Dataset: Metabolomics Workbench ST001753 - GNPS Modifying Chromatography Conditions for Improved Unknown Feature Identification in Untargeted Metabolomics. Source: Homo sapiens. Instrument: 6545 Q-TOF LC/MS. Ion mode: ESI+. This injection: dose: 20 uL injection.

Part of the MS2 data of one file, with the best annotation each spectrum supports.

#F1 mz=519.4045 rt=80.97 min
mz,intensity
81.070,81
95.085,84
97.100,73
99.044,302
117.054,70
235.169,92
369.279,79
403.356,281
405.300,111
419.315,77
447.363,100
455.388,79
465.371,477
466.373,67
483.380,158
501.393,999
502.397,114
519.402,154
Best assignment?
Ion formula C32H55O5+; adduct and structure open. (p = 0.96).
Peaks:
- 81.070 C6H9+
- 95.085 C7H11+
- 97.100 C7H13+
- 99.044 C5H7O2+
- 117.054 C5H9O3+
- 235.169 C15H23O2+
- 403.356 C27H47O2+ (C5H8O3 lost)
- 405.300 C25H41O4+ (C7H14O lost)
- 419.315 C26H43O4+ (C6H12O lost)
- 447.363 C32H47O+ (H8O4 lost)
- 455.388 C31H51O2+ (CH2O2 + H2O lost)
- 465.371 C32H49O2+ (3 H2O lost)
- 501.393 C32H53O4+ (H2O lost)
- 519.402 C32H55O5+ precursor

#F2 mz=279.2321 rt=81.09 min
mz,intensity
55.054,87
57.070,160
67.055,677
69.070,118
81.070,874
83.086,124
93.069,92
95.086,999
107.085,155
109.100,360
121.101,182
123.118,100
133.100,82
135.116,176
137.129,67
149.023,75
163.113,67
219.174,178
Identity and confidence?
Ion formula C18H31O2+; adduct and structure open. Likely class: Fatty Acyls. (p = 1.00).
Peaks:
- 55.054 C4H7+
- 57.070 C4H9+
- 67.055 C5H7+
- 69.070 C5H9+
- 81.070 C6H9+ (C12H22O2 lost)
- 83.086 C6H11+ (C12H20O2 lost)
- 93.069 C7H9+ (C11H22O2 lost)
- 95.086 C7H11+ (C11H20O2 lost)
- 107.085 C8H11+ (C10H20O2 lost)
- 109.100 C8H13+ (C10H18O2 lost)
- 121.101 C9H13+ (C9H18O2 lost)
- 123.118 C9H15+ (C9H16O2 lost)
- 135.116 C10H15+ (C8H16O2 lost)
- 219.174 C15H23O+ (C3H8O lost)

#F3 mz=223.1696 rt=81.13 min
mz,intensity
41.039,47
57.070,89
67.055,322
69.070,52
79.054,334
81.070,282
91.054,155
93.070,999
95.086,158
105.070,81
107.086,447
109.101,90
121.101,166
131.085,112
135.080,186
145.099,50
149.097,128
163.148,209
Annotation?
Ion formula C14H23O2+; adduct and structure open. (p = 1.00).
Peaks:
- 41.039 C3H5+ (C11H18O2 lost)
- 57.070 C4H9+ (C10H14O2 lost)
- 67.055 C5H7+ (C9H16O2 lost)
- 69.070 C5H9+ (C9H14O2 lost)
- 79.054 C6H7+ (C8H16O2 lost)
- 81.070 C6H9+ (C8H14O2 lost)
- 91.054 C7H7+ (C7H16O2 lost)
- 93.070 C7H9+ (C7H14O2 lost)
- 95.086 C7H11+ (C7H12O2 lost)
- 105.070 C8H9+ (C6H14O2 lost)
- 107.086 C8H11+ (C6H12O2 lost)
- 109.101 C8H13+ (C6H10O2 lost)
- 121.101 C9H13+ (C5H10O2 lost)
- 135.080 C9H11O+ (C5H12O lost)
- 149.097 C10H13O+ (C4H10O lost)
- 163.148 C12H19+ (C2H4O2 lost)

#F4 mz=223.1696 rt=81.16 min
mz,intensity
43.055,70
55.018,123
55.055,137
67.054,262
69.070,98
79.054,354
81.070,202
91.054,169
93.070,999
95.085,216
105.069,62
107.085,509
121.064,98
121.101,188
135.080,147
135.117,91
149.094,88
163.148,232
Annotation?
Ion formula C14H23O2+; adduct and structure open. (p = 1.00).
Peaks:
- 43.055 C3H7+ (C11H16O2 lost)
- 55.018 C3H3O+ (C11H20O lost)
- 55.055 C4H7+ (C10H16O2 lost)
- 67.054 C5H7+ (C9H16O2 lost)
- 69.070 C5H9+ (C9H14O2 lost)
- 79.054 C6H7+ (C8H16O2 lost)
- 81.070 C6H9+ (C8H14O2 lost)
- 91.054 C7H7+ (C7H16O2 lost)
- 93.070 C7H9+ (C7H14O2 lost)
- 95.085 C7H11+ (C7H12O2 lost)
- 105.069 C8H9+ (C6H14O2 lost)
- 107.085 C8H11+ (C6H12O2 lost)
- 121.064 C8H9O+ (C6H14O lost)
- 121.101 C9H13+ (C5H10O2 lost)
- 135.080 C9H11O+ (C5H12O lost)
- 135.117 C10H15+ (C4H8O2 lost)
- 163.148 C12H19+ (C2H4O2 lost)

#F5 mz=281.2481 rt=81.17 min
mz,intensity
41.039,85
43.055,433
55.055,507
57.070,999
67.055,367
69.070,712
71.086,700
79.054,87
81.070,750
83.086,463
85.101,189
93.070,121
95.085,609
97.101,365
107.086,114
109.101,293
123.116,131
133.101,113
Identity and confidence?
Ion formula C18H33O2+; adduct and structure open. Likely class: Fatty Acyls. (p = 1.00).
Peaks:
- 41.039 C3H5+
- 43.055 C3H7+
- 55.055 C4H7+
- 57.070 C4H9+
- 67.055 C5H7+
- 69.070 C5H9+
- 71.086 C5H11+
- 79.054 C6H7+
- 81.070 C6H9+
- 83.086 C6H11+ (C12H22O2 lost)
- 85.101 C6H13+ (C12H20O2 lost)
- 93.070 C7H9+ (C11H24O2 lost)
- 95.085 C7H11+ (C11H22O2 lost)
- 97.101 C7H13+ (C11H20O2 lost)
- 107.086 C8H11+ (C10H22O2 lost)
- 109.101 C8H13+ (C10H20O2 lost)
- 123.116 C9H15+ (C9H18O2 lost)
- 133.101 C10H13+ (C8H20O2 lost)
Possible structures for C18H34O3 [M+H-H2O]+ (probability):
- 10-Oxooctadecanoic acid, CCCCCCCCC(=O)CCCCCCCCC(=O)O: 30%
- FA 18:1+1O, CCCCCCCCC1OC1CCCCCCCC(=O)O: 3%
- other: 67%

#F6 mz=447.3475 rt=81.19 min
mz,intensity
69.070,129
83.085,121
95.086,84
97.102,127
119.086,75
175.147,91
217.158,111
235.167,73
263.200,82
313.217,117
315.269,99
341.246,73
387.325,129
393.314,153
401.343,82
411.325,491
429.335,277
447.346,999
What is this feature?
Ion formula C28H47O4+; adduct and structure open. (p = 0.97).
Peaks:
- 69.070 C5H9+
- 83.085 C6H11+
- 95.086 C7H11+
- 97.102 C7H13+
- 119.086 C9H11+
- 175.147 C13H19+
- 217.158 C15H21O+
- 263.200 C17H27O2+ (C11H20O2 lost)
- 315.269 C22H35O+ (C6H12O3 lost)
- 387.325 C26H43O2+ (C2H4O2 lost)
- 393.314 C28H41O+ (3 H2O lost)
- 401.343 C27H45O2+ (CH2O2 lost)
- 411.325 C28H43O2+ (2 H2O lost)
- 429.335 C28H45O3+ (H2O lost)
- 447.346 C28H47O4+ precursor

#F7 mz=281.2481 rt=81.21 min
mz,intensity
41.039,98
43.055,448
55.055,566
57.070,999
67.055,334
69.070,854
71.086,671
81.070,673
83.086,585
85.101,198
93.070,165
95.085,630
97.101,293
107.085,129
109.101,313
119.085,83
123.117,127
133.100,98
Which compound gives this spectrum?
Ion formula C18H33O2+; adduct and structure open. Likely class: Fatty Acyls. (p = 1.00).
Peaks:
- 41.039 C3H5+
- 43.055 C3H7+
- 55.055 C4H7+
- 57.070 C4H9+
- 67.055 C5H7+
- 69.070 C5H9+
- 71.086 C5H11+
- 81.070 C6H9+
- 83.086 C6H11+ (C12H22O2 lost)
- 85.101 C6H13+ (C12H20O2 lost)
- 93.070 C7H9+ (C11H24O2 lost)
- 95.085 C7H11+ (C11H22O2 lost)
- 97.101 C7H13+ (C11H20O2 lost)
- 107.085 C8H11+ (C10H22O2 lost)
- 109.101 C8H13+ (C10H20O2 lost)
- 119.085 C9H11+ (C9H22O2 lost)
- 123.117 C9H15+ (C9H18O2 lost)
- 133.100 C10H13+ (C8H20O2 lost)
Possible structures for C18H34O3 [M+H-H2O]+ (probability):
- 10-Oxooctadecanoic acid, CCCCCCCCC(=O)CCCCCCCCC(=O)O: 30%
- FA 18:1+1O, CCCCCCCCC1OC1CCCCCCCC(=O)O: 3%
- other: 67%

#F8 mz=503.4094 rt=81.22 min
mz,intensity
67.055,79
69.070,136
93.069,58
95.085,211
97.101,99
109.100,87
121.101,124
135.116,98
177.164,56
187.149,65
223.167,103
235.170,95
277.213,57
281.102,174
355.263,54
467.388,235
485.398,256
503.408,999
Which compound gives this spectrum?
Ion formula C32H55O4+; adduct and structure open. (p = 0.91).
Peaks:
- 67.055 C5H7+
- 69.070 C5H9+
- 93.069 C7H9+
- 95.085 C7H11+
- 97.101 C7H13+
- 109.100 C8H13+
- 121.101 C9H13+
- 135.116 C10H15+
- 177.164 C13H21+
- 187.149 C14H19+
- 467.388 C32H51O2+ (2 H2O lost)
- 485.398 C32H53O3+ (H2O lost)
- 503.408 C32H55O4+ precursor

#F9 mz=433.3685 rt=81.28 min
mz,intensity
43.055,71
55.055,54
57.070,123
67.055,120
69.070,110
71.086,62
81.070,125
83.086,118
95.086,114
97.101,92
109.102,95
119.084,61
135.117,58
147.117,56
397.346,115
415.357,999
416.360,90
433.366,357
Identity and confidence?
Ion formula C28H49O3+; adduct and structure open. (p = 0.99).
Peaks:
- 43.055 C3H7+
- 55.055 C4H7+
- 57.070 C4H9+
- 67.055 C5H7+
- 69.070 C5H9+
- 71.086 C5H11+
- 81.070 C6H9+
- 83.086 C6H11+
- 95.086 C7H11+
- 97.101 C7H13+
- 109.102 C8H13+
- 119.084 C9H11+
- 135.117 C10H15+
- 147.117 C11H15+
- 397.346 C28H45O+ (2 H2O lost)
- 415.357 C28H47O2+ (H2O lost)
- 433.366 C28H49O3+ precursor

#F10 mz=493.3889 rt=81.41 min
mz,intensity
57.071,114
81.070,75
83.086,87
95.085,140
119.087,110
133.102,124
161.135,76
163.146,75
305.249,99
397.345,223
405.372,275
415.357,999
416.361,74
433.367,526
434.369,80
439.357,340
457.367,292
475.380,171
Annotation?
C30H53O5+; most likely C30H52O5 as [M+H]+. No structure assigned. (p = 0.73).
Peaks:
- 57.071 C4H9+
- 81.070 C6H9+
- 83.086 C6H11+
- 95.085 C7H11+
- 133.102 C10H13+
- 397.345 C28H45O+ (C2H8O4 lost)
- 405.372 C27H49O2+ (C3H4O3 lost)
- 415.357 C28H47O2+ (C2H6O3 lost)
- 433.367 C28H49O3+ (C2H4O2 lost)
- 439.357 C30H47O2+ (3 H2O lost)
- 457.367 C30H49O3+ (2 H2O lost)
Possible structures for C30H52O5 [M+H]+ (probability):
- 25-acetoxy-ergosta-3beta,5alpha,6beta-triol, CC(=O)OC(C)(C)C(C)CCC(C)C1CCC2C3CC(O)C4(O)CC(O)CCC4(C)C3CCC12C: 18%
- Xeniasterol-a, CC(=O)OC1C2C3CCC(C(C)CCC(C)C(C)C)C3(C)CCC2C2(C)CCC(O)CC2(O)C1O: 16%
- CC(=O)OC1CC2(C)C(C(C)CCC(C)C(C)C)CCC2C2CC(O)C3(O)CC(O)CCC3(C)C12: 4%
- other: 62%

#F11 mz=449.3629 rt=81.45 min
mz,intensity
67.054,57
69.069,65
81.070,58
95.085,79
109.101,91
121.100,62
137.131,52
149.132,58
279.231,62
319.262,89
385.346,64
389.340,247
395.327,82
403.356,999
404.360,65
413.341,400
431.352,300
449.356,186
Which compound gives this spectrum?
Ion formula C28H49O4+; adduct and structure open. (p = 0.94).
Peaks:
- 67.054 C5H7+
- 69.069 C5H9+
- 81.070 C6H9+
- 95.085 C7H11+
- 109.101 C8H13+
- 121.100 C9H13+
- 149.132 C11H17+
- 319.262 C21H35O2+ (C7H14O2 lost)
- 385.346 C27H45O+ (CH2O2 + H2O lost)
- 389.340 C26H45O2+ (C2H4O2 lost)
- 403.356 C27H47O2+ (CH2O2 lost)
- 413.341 C28H45O2+ (2 H2O lost)
- 431.352 C28H47O3+ (H2O lost)

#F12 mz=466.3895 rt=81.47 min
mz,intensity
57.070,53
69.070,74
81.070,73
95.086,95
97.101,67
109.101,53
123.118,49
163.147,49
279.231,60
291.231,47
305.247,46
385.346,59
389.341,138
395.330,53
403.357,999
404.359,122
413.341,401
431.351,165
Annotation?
Ion formula C28H52NO4+; adduct and structure open. (p = 1.00).
Peaks:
- 57.070 C4H9+
- 69.070 C5H9+
- 81.070 C6H9+
- 95.086 C7H11+
- 97.101 C7H13+
- 109.101 C8H13+
- 123.118 C9H15+
- 279.231 C18H31O2+ (C10H21NO2 lost)
- 291.231 C19H31O2+ (C9H21NO2 lost)
- 305.247 C20H33O2+ (C8H19NO2 lost)
- 385.346 C27H45O+ (CH7NO3 lost)
- 389.341 C26H45O2+ (C2H7NO2 lost)
- 395.330 C28H43O+ (H9NO3 lost)
- 403.357 C27H47O2+ (CH5NO2 lost)
- 413.341 C28H45O2+ (2 H2O + NH3 lost)
- 431.351 C28H47O3+ (H2O + NH3 lost)

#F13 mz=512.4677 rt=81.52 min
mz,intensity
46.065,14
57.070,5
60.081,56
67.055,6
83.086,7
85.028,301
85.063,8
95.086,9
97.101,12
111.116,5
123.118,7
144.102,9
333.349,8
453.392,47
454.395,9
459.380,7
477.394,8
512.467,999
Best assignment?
[M+H]+ of CAR 24:0, C31H61NO4 (rule-based lipid annotation).
Peaks:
- 46.065 C2H8N+
- 60.081 C3H10N+
- 85.028 C4H5O2+
- 453.392 C28H53O4+ (C3H9N lost)
- 512.467 C31H62NO4+ precursor

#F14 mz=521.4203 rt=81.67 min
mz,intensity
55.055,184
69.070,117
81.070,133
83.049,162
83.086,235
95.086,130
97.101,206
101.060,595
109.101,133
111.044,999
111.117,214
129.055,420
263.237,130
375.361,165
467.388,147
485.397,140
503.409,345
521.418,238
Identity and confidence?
Formula only (level 4): ion C32H57O5+; adduct uncertain.
Peaks:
- 55.055 C4H7+
- 69.070 C5H9+
- 81.070 C6H9+
- 83.049 C5H7O+
- 83.086 C6H11+
- 95.086 C7H11+
- 97.101 C7H13+
- 101.060 C5H9O2+
- 109.101 C8H13+
- 111.044 C6H7O2+
- 111.117 C8H15+
- 129.055 C6H9O3+
- 263.237 C18H31O+
- 375.361 C26H47O+ (C6H10O4 lost)
- 467.388 C32H51O2+ (3 H2O lost)
- 503.409 C32H55O4+ (H2O lost)
- 521.418 C32H57O5+ precursor

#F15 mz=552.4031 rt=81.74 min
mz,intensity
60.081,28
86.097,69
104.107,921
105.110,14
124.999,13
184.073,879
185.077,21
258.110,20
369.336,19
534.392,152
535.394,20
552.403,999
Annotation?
Fragments are those of a lysophosphatidylcholine. Mass fits LPC 20:0, C28H58NO7P, as [M+H]+.
Peaks:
- 86.097 C5H12N+
- 104.107 C5H14NO+
- 184.073 C5H15NO4P+
- 534.392 C28H57NO6P+ (H2O lost)
- 552.403 C28H59NO7P+ precursor

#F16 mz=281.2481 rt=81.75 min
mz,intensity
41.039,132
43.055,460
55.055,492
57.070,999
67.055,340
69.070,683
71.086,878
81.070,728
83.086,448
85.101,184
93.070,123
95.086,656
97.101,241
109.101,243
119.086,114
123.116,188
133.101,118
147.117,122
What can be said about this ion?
Ion formula C18H33O2+; adduct and structure open. Likely class: Fatty Acyls. (p = 1.00).
Peaks:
- 41.039 C3H5+
- 43.055 C3H7+
- 55.055 C4H7+
- 57.070 C4H9+
- 67.055 C5H7+
- 69.070 C5H9+
- 71.086 C5H11+
- 81.070 C6H9+
- 83.086 C6H11+ (C12H22O2 lost)
- 85.101 C6H13+ (C12H20O2 lost)
- 93.070 C7H9+ (C11H24O2 lost)
- 95.086 C7H11+ (C11H22O2 lost)
- 97.101 C7H13+ (C11H20O2 lost)
- 109.101 C8H13+ (C10H20O2 lost)
- 119.086 C9H11+ (C9H22O2 lost)
- 123.116 C9H15+ (C9H18O2 lost)
- 133.101 C10H13+ (C8H20O2 lost)
- 147.117 C11H15+ (C7H18O2 lost)

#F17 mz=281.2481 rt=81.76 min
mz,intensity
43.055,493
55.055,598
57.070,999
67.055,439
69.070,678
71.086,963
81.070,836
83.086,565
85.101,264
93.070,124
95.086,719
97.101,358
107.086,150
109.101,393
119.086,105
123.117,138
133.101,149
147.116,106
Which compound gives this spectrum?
Ion formula C18H33O2+; adduct and structure open. Likely class: Fatty Acyls. (p = 1.00).
Peaks:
- 43.055 C3H7+
- 55.055 C4H7+
- 57.070 C4H9+
- 67.055 C5H7+
- 69.070 C5H9+
- 71.086 C5H11+
- 81.070 C6H9+
- 83.086 C6H11+ (C12H22O2 lost)
- 85.101 C6H13+ (C12H20O2 lost)
- 93.070 C7H9+ (C11H24O2 lost)
- 95.086 C7H11+ (C11H22O2 lost)
- 97.101 C7H13+ (C11H20O2 lost)
- 107.086 C8H11+ (C10H22O2 lost)
- 109.101 C8H13+ (C10H20O2 lost)
- 119.086 C9H11+ (C9H22O2 lost)
- 123.117 C9H15+ (C9H18O2 lost)
- 133.101 C10H13+ (C8H20O2 lost)
- 147.116 C11H15+ (C7H18O2 lost)

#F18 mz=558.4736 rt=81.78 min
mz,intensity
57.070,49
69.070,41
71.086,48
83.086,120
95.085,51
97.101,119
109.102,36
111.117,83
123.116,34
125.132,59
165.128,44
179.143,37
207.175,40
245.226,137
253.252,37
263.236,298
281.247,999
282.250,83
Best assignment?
C32H64NO6+; most likely C32H60O6 as [M+NH4]+. No structure assigned. (p = 0.79).
Peaks:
- 57.070 C4H9+
- 69.070 C5H9+
- 71.086 C5H11+
- 83.086 C6H11+
- 95.085 C7H11+
- 97.101 C7H13+
- 111.117 C8H15+
- 125.132 C9H17+
- 165.128 C11H17O+
- 207.175 C14H23O+
- 245.226 C18H29+
- 263.236 C18H31O+
- 281.247 C18H33O2+

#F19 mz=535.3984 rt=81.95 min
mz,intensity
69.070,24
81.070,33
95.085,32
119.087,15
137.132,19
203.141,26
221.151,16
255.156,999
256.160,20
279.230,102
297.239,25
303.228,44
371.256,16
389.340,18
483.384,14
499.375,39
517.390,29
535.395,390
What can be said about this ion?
Not annotated.

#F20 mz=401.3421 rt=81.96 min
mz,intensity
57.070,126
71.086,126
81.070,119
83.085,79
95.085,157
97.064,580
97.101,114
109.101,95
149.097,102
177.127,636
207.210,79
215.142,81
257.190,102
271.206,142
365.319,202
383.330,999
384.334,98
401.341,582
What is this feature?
Tentative: 7-alpha-hydroxy-4-cholesten-3-one (C27H44O2, [M+H]+), CC(C)CCCC(C)C1CCC2C3C(O)CC4=CC(=O)CCC4(C)C3CCC12C, or a close isomer. Ambiguous: 7alpha-Hydroxy-4-cholesten-3-one (CC(C)CCCC(C)C1CCC2C3C(O)C=C4CC(=O)CCC4(C)C3CCC12C) fits too. Class: Steroids and steroid derivatives.
Peaks:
- 71.086 C5H11+
- 81.070 C6H9+
- 83.085 C6H11+
- 95.085 C7H11+
- 97.064 C6H9O+
- 109.101 C8H13+
- 149.097 C10H13O+
- 177.127 C12H17O+
- 257.190 C18H25O+ (C9H20O lost)
- 271.206 C19H27O+ (C8H18O lost)
- 365.319 C27H41+ (2 H2O lost)
- 383.330 C27H43O+ (H2O lost)
- 401.341 C27H45O2+ precursor

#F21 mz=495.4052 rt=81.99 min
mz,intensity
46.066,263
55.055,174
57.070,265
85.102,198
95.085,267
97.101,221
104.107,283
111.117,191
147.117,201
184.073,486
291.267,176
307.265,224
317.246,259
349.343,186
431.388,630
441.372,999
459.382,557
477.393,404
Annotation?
Level 4: C30H55O5+.
Peaks:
- 55.055 C4H7+
- 57.070 C4H9+
- 85.102 C6H13+
- 95.085 C7H11+
- 97.101 C7H13+
- 111.117 C8H15+
- 147.117 C11H15+
- 184.073 C9H12O4+•
- 291.267 C20H35O+
- 431.388 C29H51O2+ (CH2O2 + H2O lost)
- 441.372 C30H49O2+ (3 H2O lost)
- 459.382 C30H51O3+ (2 H2O lost)
- 477.393 C30H53O4+ (H2O lost)

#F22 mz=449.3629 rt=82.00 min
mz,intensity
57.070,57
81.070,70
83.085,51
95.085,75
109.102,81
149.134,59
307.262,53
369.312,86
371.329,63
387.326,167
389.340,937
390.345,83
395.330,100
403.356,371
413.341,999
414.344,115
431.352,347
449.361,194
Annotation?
Ion formula C28H49O4+; adduct and structure open. (p = 0.97).
Peaks:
- 57.070 C4H9+
- 81.070 C6H9+
- 83.085 C6H11+
- 95.085 C7H11+
- 109.102 C8H13+
- 387.326 C26H43O2+ (C2H6O2 lost)
- 389.340 C26H45O2+ (C2H4O2 lost)
- 395.330 C28H43O+ (3 H2O lost)
- 403.356 C27H47O2+ (CH2O2 lost)
- 413.341 C28H45O2+ (2 H2O lost)
- 431.352 C28H47O3+ (H2O lost)
- 449.361 C28H49O4+ precursor

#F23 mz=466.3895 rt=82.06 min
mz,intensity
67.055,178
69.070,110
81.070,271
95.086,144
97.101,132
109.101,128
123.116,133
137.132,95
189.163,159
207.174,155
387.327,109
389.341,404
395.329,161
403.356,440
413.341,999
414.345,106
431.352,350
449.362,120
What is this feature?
Ion formula C28H52NO4+; adduct and structure open. (p = 1.00).
Peaks:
- 67.055 C5H7+
- 69.070 C5H9+
- 81.070 C6H9+
- 95.086 C7H11+
- 97.101 C7H13+
- 109.101 C8H13+
- 123.116 C9H15+
- 137.132 C10H17+
- 189.163 C14H21+
- 207.174 C14H23O+
- 387.327 C26H43O2+ (C2H9NO2 lost)
- 389.341 C26H45O2+ (C2H7NO2 lost)
- 403.356 C27H47O2+ (CH5NO2 lost)
- 413.341 C28H45O2+ (2 H2O + NH3 lost)
- 431.352 C28H47O3+ (H2O + NH3 lost)
- 449.362 C28H49O4+ (NH3 lost)

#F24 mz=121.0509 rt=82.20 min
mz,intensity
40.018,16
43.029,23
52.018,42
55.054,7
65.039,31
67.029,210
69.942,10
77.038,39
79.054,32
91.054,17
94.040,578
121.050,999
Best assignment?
[M+H]+, C5H4N4, c1ncc2nc[nH]c2n1, Purine [level 2].
Peaks:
- 40.018 C2H2N+ (C3H3N3 lost)
- 52.018 C3H2N+ (C2H3N3 lost)
- 67.029 C3H3N2+ (C2H2N2 lost)
- 94.040 C4H4N3+ (HCN lost)
- 121.050 C5H5N4+ precursor

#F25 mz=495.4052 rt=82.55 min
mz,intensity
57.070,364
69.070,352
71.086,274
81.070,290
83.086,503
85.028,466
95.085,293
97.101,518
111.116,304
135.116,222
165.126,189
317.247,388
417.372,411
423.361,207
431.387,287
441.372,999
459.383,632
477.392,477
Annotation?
Level 4: C30H55O5+.
Peaks:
- 57.070 C4H9+
- 69.070 C5H9+
- 71.086 C5H11+
- 81.070 C6H9+
- 83.086 C6H11+
- 85.028 C4H5O2+
- 95.085 C7H11+
- 97.101 C7H13+
- 111.116 C8H15+
- 135.116 C10H15+
- 417.372 C28H49O2+ (C2H6O3 lost)
- 423.361 C30H47O+ (H8O4 lost)
- 431.387 C29H51O2+ (CH2O2 + H2O lost)
- 441.372 C30H49O2+ (3 H2O lost)
- 459.383 C30H51O3+ (2 H2O lost)
- 477.392 C30H53O4+ (H2O lost)

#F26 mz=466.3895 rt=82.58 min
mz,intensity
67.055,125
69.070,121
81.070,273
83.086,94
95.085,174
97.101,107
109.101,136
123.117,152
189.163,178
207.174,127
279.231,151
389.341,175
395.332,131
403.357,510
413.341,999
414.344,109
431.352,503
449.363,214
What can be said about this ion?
Ion formula C28H52NO4+; adduct and structure open. (p = 0.99).
Peaks:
- 67.055 C5H7+
- 69.070 C5H9+
- 81.070 C6H9+
- 83.086 C6H11+
- 95.085 C7H11+
- 97.101 C7H13+
- 109.101 C8H13+
- 123.117 C9H15+
- 189.163 C14H21+
- 207.174 C14H23O+
- 389.341 C26H45O2+ (C2H7NO2 lost)
- 395.332 C28H43O+ (H9NO3 lost)
- 403.357 C27H47O2+ (CH5NO2 lost)
- 413.341 C28H45O2+ (2 H2O + NH3 lost)
- 431.352 C28H47O3+ (H2O + NH3 lost)
- 449.363 C28H49O4+ (NH3 lost)

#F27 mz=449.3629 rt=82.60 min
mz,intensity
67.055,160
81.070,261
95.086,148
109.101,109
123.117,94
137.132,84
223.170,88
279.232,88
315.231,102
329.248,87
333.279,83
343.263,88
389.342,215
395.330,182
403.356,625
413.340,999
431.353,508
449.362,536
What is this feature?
Ion formula C28H49O4+; adduct and structure open. (p = 0.94) Possibly an in-source product of F26.
Peaks:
- 67.055 C5H7+
- 81.070 C6H9+
- 95.086 C7H11+
- 109.101 C8H13+
- 123.117 C9H15+
- 137.132 C10H17+
- 223.170 C14H23O2+
- 279.232 C18H31O2+ (C10H18O2 lost)
- 333.279 C22H37O2+ (C6H12O2 lost)
- 389.342 C26H45O2+ (C2H4O2 lost)
- 395.330 C28H43O+ (3 H2O lost)
- 403.356 C27H47O2+ (CH2O2 lost)
- 413.340 C28H45O2+ (2 H2O lost)
- 431.353 C28H47O3+ (H2O lost)
- 449.362 C28H49O4+ precursor

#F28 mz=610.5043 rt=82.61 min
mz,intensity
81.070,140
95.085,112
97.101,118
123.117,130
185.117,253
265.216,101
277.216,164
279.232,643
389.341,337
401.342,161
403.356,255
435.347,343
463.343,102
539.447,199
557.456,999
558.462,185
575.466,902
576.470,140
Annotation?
C36H68NO6+; most likely C36H64O6 as [M+NH4]+. No structure assigned. (p = 0.97).
Peaks:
- 81.070 C6H9+
- 95.085 C7H11+
- 97.101 C7H13+
- 123.117 C9H15+
- 185.117 C10H17O3+
- 265.216 C17H29O2+
- 277.216 C18H29O2+
- 279.232 C18H31O2+
- 389.341 C26H45O2+
- 403.356 C27H47O2+
- 435.347 C27H47O4+ (C9H21NO2 lost)
- 539.447 C36H59O3+ (H9NO3 lost)
- 557.456 C36H61O4+ (2 H2O + NH3 lost)
- 575.466 C36H63O5+ (H2O + NH3 lost)

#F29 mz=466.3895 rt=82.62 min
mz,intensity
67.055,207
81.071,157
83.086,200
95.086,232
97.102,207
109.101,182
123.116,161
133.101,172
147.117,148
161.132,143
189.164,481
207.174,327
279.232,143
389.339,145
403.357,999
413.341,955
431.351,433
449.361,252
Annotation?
Ion formula C28H52NO4+; adduct and structure open. (p = 0.99).
Peaks:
- 67.055 C5H7+
- 81.071 C6H9+
- 83.086 C6H11+
- 95.086 C7H11+
- 97.102 C7H13+
- 109.101 C8H13+
- 123.116 C9H15+
- 133.101 C10H13+
- 147.117 C11H15+
- 161.132 C12H17+
- 189.164 C14H21+
- 207.174 C14H23O+
- 279.232 C18H31O2+ (C10H21NO2 lost)
- 403.357 C27H47O2+ (CH5NO2 lost)
- 413.341 C28H45O2+ (2 H2O + NH3 lost)
- 431.351 C28H47O3+ (H2O + NH3 lost)
- 449.361 C28H49O4+ (NH3 lost)
